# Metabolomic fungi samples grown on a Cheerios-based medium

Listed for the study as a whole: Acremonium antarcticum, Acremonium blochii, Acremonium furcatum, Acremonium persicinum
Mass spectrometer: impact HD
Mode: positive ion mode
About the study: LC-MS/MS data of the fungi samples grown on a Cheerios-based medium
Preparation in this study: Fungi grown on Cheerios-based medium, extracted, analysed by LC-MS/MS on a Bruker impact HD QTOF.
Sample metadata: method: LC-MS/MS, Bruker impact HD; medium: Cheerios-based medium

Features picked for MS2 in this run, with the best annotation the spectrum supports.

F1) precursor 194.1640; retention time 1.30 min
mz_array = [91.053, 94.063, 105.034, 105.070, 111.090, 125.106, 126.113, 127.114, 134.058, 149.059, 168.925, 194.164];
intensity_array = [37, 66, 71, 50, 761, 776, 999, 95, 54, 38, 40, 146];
ion = ["", "", "", "C8H9+ (C3H11N3 lost)", "C6H11N2+ (C5H9N lost)", "C7H13N2+ (C4H7N lost)", "", "", "", "", "", "C11H20N3+ precursor"]
Best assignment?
Composition C11H20N3+; not identified further.

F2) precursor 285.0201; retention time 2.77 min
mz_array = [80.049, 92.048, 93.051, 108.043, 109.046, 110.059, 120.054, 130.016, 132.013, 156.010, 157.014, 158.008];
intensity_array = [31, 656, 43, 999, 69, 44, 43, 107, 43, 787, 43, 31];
ion = ["C5H6N+", "C6H6N+ (piece *c1ccc(N)cc1)", "", "C6H6NO+ (C4H4ClN3OS lost)", "", "C6H8NO+ (C4H2ClN3OS lost)", "C6H6N3+ (C4H4ClNO2S lost)", "C4H5ClN3+ (piece *Nc1ccc(Cl)nn1)", "", "C6H6NO2S+ (piece *S(=O)(=O)c1ccc(N)cc1)", "", ""]
Annotation?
Putatively Sulfachloropyridazine (C10H9ClN4O2S, [M+H]+): Nc1ccc(S(=O)(=O)Nc2ccc(Cl)nn2)cc1. Compound class: Benzenoids > Benzene and substituted derivatives.

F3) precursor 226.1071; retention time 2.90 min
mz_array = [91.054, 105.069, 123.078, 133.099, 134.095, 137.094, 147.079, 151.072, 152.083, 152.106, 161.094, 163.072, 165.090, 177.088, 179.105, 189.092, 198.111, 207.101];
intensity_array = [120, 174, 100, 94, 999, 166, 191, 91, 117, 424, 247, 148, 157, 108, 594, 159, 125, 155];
ion = ["C7H7+ (C4H9NO4 lost)", "C8H9+ (C3H7NO4 lost)", "C8H11O+ (C3H5NO3 lost)", "", "C9H12N+ (C2H4O4 lost)", "C9H13O+ (C2H3NO3 lost)", "C10H11O+ (CH5NO3 lost)", "", "", "C9H14NO+ (C2H2O3 lost)", "", "", "C10H13O2+ (CH3NO2 lost)", "", "", "", "C10H16NO3+ (CO lost)", ""]
What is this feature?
Tentative composition C11H16NO4+. Class: Allyl-type 1,3-dipolar organic compounds.
Ranked candidates for C11H15NO4 [M+H]+: 0.41 3-nitroadamantane-1-carboxylic acid, O=C(O)C12CC3CC(C1)CC([N+](=O)[O-])(C3)C2; 0.59 other

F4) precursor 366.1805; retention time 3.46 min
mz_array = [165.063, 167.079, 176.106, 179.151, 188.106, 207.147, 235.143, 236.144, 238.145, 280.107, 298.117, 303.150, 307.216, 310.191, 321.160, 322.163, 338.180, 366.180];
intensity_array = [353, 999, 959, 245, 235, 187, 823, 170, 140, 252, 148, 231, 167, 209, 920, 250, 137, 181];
ion = ["C8H9N2O2+", "C8H11N2O2+ (C13H13NO lost)", "C11H14NO+ (C10H10N2O2 lost)", "", "C12H14NO+ (C9H10N2O2 lost)", "C12H19N2O+ (C9H5NO2 lost)", "C13H19N2O2+ (C8H5NO lost)", "", "", "C16H14N3O2+ (C5H10O lost)", "C16H16N3O3+ (C5H8 lost)", "", "", "C19H24N3O+ (C2O2 lost)", "", "", "", "C21H24N3O3+ precursor"]
What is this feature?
Brevianamide A, C21H23N3O3, [M+H]+, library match (level 2). SMILES N12CCCC13CC1C(CC4(Nc5ccccc5C4=O)C1(C)C)(NC3=O)C2=O. Class: Azaspirodecane derivatives.

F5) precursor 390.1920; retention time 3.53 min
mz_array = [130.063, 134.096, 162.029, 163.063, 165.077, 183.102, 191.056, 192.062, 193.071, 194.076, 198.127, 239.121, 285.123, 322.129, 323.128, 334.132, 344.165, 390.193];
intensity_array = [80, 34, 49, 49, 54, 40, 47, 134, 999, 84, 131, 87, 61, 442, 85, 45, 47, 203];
ion = ["", "", "C7H4N3O2+", "", "", "", "C8H7N4O2+ (C14H17N lost)", "C8H8N4O2+•", "C8H9N4O2+ (C14H15N lost)", "", "C14H16N+ (C8H8N4O2 lost)", "", "", "C17H16N5O2+ (piece *C12CC3C(O)=NC(=Cc4cnc[nH]4)C(=O)N3C1Nc1ccccc12)", "C21H15N4+ (CH9NO2 lost)", "", "", "C22H24N5O2+ precursor"]
Which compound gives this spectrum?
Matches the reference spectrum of Roquefortine C. Formula C22H23N5O2, ion [M+H]+, structure C=CC(C)(C)C12CC3C(O)=NC(=Cc4cnc[nH]4)C(=O)N3C1Nc1ccccc12. (Indoles and derivatives)

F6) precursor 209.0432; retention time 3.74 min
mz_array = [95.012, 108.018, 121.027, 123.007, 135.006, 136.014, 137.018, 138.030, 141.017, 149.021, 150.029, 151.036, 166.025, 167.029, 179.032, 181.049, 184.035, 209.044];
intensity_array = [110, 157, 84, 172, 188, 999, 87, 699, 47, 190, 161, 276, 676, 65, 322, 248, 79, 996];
ion = ["C5H3O2+ (C5H6O3 lost)", "", "C7H5O2+ (C3H4O3 lost)", "", "", "C7H4O3+•", "", "C7H6O3+•", "C6H5O4+ (C4H4O lost)", "C8H5O3+ (C2H4O2 lost)", "C8H6O3+•", "", "C8H6O4+•", "", "C9H7O4+ (CH2O lost)", "C9H9O4+ (CO lost)", "", "C10H9O5+ precursor"]
Which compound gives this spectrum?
Composition C10H9O5+; not identified further.
Ranked candidates: 0.10 5,6-dimethoxy-1-benzofuran-4,7-dione, COC1=C(OC)C(=O)c2occc2C1=O as [M+H]+; 0.09 COC(=O)c1cc(O)cc(OC)c1C(=O)O as [M+H-H2O]+ (in silico); 0.06 4,6-dimethoxy-1-benzofuran-2,3-dione, COc1cc(OC)c2c(c1)OC(=O)C2=O as [M+H]+; 0.75 other

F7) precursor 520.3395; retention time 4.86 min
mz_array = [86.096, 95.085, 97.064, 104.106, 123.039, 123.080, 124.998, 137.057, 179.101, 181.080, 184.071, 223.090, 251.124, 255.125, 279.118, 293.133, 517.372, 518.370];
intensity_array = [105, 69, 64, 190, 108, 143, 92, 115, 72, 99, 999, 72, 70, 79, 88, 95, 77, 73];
ion = ["C5H12N+", "C7H11+", "C6H9O+", "C5H14NO+", "", "C8H11O+", "C2H6O4P+", "", "", "", "C5H15NO4P+", "", "C14H19O4+", "", "", "", "", ""]
What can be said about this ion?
lysophosphatidylcholine; LPC 18:2; C26H50NO7P; [M+H]+.

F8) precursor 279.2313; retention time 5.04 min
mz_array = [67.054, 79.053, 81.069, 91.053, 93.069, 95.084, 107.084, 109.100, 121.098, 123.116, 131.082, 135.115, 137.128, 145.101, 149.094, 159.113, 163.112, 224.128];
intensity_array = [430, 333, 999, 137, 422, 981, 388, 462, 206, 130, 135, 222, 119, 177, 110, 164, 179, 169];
ion = ["C5H7+", "C6H7+", "C6H9+ (C12H22O2 lost)", "C7H7+ (C11H24O2 lost)", "C7H9+ (C11H22O2 lost)", "C7H11+ (C11H20O2 lost)", "C8H11+ (C10H20O2 lost)", "C8H13+ (C10H18O2 lost)", "", "C9H15+ (C9H16O2 lost)", "", "C10H15+ (C8H16O2 lost)", "", "C11H13+ (C7H18O2 lost)", "C10H13O+ (C8H18O lost)", "", "", ""]
Identity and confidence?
Composition C18H31O2+; not identified further. Class: Fatty Acyls.

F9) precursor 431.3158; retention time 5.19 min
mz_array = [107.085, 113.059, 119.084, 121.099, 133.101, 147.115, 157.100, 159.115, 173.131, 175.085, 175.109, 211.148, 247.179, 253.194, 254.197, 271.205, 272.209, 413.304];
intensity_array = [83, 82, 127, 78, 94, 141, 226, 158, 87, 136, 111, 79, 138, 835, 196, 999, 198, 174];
ion = ["C8H11+", "", "C9H11+", "C9H13+", "C10H13+", "C11H15+", "C12H13+", "C12H15+", "C13H17+", "", "C12H15O+", "C16H19+", "", "C19H25+ (C8H18O4 lost)", "", "C19H27O+ (C8H16O3 lost)", "", ""]
Annotation?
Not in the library, but it fragments like diosgenin (CC1CCC2(OC1)OC1CC3C4CC=C5CC(O)CCC5(C)C4CCC3(C)C1C2C) offset by +15.9949 = +O. 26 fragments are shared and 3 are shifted. Likely C27H42O4, observed as [M+H]+. Probably an extra oxygen (hydroxylated or oxidized form); the site is not known. Treat the relationship as a lead only.

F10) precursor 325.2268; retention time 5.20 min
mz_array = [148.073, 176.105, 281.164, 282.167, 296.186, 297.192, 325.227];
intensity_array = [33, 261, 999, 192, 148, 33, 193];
ion = ["", "C11H14NO+ (C10H15N lost)", "C18H21N2O+ (C3H8 lost)", "", "C19H24N2O+•", "", "C21H29N2O+ precursor"]
What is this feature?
Composition C21H29N2O+; not identified further. Class: Benzene and substituted derivatives.

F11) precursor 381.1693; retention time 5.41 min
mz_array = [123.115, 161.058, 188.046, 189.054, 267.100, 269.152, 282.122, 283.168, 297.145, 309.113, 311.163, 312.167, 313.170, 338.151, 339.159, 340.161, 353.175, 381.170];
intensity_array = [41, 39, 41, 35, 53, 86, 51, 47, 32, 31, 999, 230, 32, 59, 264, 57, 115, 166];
ion = ["C9H15+", "", "", "", "C17H15O3+ (C6H10O2 lost)", "C18H21O2+ (C5H4O3 lost)", "", "C19H23O2+ (C4H2O3 lost)", "", "", "C20H23O3+ (C3H2O2 lost)", "", "", "", "", "", "", "C23H25O5+ precursor"]
Best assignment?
Likely formula C23H24O5 ([M+H]+, ion C23H25O5+).
Ranked candidates for C23H24O5 [M+H]+: 0.35 rotiorin, CCC(C)C=C(C)C=CC1=CC2=CC3=C(C(C)=O)C(=O)OC3(C)C(=O)C2=CO1; 0.20 CCC(C)C=C(C)C=CC1=CC2=CC(=O)C3(C)OC(=O)C(C(C)=O)=C3C2=CO1; 0.45 other

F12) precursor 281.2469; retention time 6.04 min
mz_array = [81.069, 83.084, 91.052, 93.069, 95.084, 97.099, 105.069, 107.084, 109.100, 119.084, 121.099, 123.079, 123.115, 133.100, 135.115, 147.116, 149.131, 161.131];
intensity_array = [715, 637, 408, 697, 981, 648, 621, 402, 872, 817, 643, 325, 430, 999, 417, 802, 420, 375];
ion = ["C6H9+", "C6H11+ (C12H22O2 lost)", "C7H7+ (C11H26O2 lost)", "C7H9+ (C11H24O2 lost)", "C7H11+ (C11H22O2 lost)", "C7H13+ (C11H20O2 lost)", "C8H9+ (C10H24O2 lost)", "C8H11+ (C10H22O2 lost)", "C8H13+ (C10H20O2 lost)", "C9H11+ (C9H22O2 lost)", "", "C8H11O+ (C10H22O lost)", "C9H15+ (C9H18O2 lost)", "C10H13+ (C8H20O2 lost)", "C10H15+ (C8H18O2 lost)", "C11H15+ (C7H18O2 lost)", "C11H17+ (C7H16O2 lost)", ""]
Best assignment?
Composition C18H33O2+; not identified further. Class: Fatty Acyls.
